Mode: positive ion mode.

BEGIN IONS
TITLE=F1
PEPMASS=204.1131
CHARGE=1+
159.092 100 C10H11N2+
187.086 95 C11H11N2O+
130.065 57 C9H8N+
144.081 17 C10H10N+
146.084 13 C9H10N2+•
148.062 10
75.045 10
172.063 10
137.060 9
161.107 9 C10H13N2+
138.055 6
176.069 6
186.053 6
109.065 5 C7H9O+
158.059 5
126.055 4
172.076 4
186.090 4
145.088 4
172.039 4
144.100 4
176.105 4
END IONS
C11H14N3O+; most likely C11H13N3O as [M+H]+. No structure assigned. Eluted at 4.7 min.
Chance of each structure for C11H13N3O [M+H]+: tryptophanamide, NC(=O)C(N)Cc1c[nH]c2ccccc12 0.18; something else 0.82

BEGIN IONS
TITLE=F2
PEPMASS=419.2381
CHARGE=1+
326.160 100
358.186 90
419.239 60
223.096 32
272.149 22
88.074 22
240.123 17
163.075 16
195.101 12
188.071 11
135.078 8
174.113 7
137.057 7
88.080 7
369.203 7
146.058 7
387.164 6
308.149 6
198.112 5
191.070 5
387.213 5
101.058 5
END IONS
Unassigned. Eluted at 4.7 min.

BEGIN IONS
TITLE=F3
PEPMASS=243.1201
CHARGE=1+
243.120 100 C10H20NaO5+ precursor
137.060 15 C8H9O2+
165.055 12
165.091 11 C10H13O2+
123.081 8 C8H11O+
119.086 7 C9H11+
183.102 7 C10H15O3+
151.039 7
151.075 7 C9H11O2+
193.086 7
183.066 6
147.080 6 C10H11O+
123.044 6 C7H7O2+
109.065 6 C7H9O+
179.106 5
169.086 5 C9H13O3+
225.112 5
207.102 5
95.050 4 C6H7O+
211.060 4
105.070 4 C8H9+
211.096 4 C9H16NaO4+
END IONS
C10H20NaO5+; most likely C10H20O5 as [M+Na]+. No structure assigned. Another ion of the same compound would help confirm this. Eluted at 4.7 min.

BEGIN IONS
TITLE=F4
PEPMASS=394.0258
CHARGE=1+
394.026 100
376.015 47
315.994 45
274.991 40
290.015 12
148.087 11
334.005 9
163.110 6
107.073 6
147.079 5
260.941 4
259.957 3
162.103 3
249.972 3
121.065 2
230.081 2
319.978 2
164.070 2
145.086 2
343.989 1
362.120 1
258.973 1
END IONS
Unassigned. Eluted at 4.7 min.

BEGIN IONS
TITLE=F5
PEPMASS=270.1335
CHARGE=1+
238.107 100 C12H16NO4+
178.086 63 C10H12NO2+
206.081 48 C11H12NO3+
196.097 34 C10H14NO3+
210.113 32 C11H16NO3+
270.132 31 C13H20NO5+ precursor
252.123 24
220.096 18
150.091 17 C9H12NO+
164.070 17
136.076 12 C8H10NO+
160.075 12 C10H10NO+
135.080 11 C9H11O+
163.075 10 C10H11O2+
192.100 9
121.065 8 C8H9O+
188.070 8 C11H10NO2+
253.106 8
210.074 7
161.060 7 C10H9O2+
235.133 6
193.086 6 C11H13O3+
END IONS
The ion is C13H20NO5+. Eluted at 4.7 min.

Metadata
Source given for the study: environmental samples
Acquired on: Q Exactive
Preparation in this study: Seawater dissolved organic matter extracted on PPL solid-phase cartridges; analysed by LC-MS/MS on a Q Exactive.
Run details: extract: PPL solid phase extraction; setting: coastal survey (MBHUI); material: seawater dissolved organic matter (PPL extract)
Project: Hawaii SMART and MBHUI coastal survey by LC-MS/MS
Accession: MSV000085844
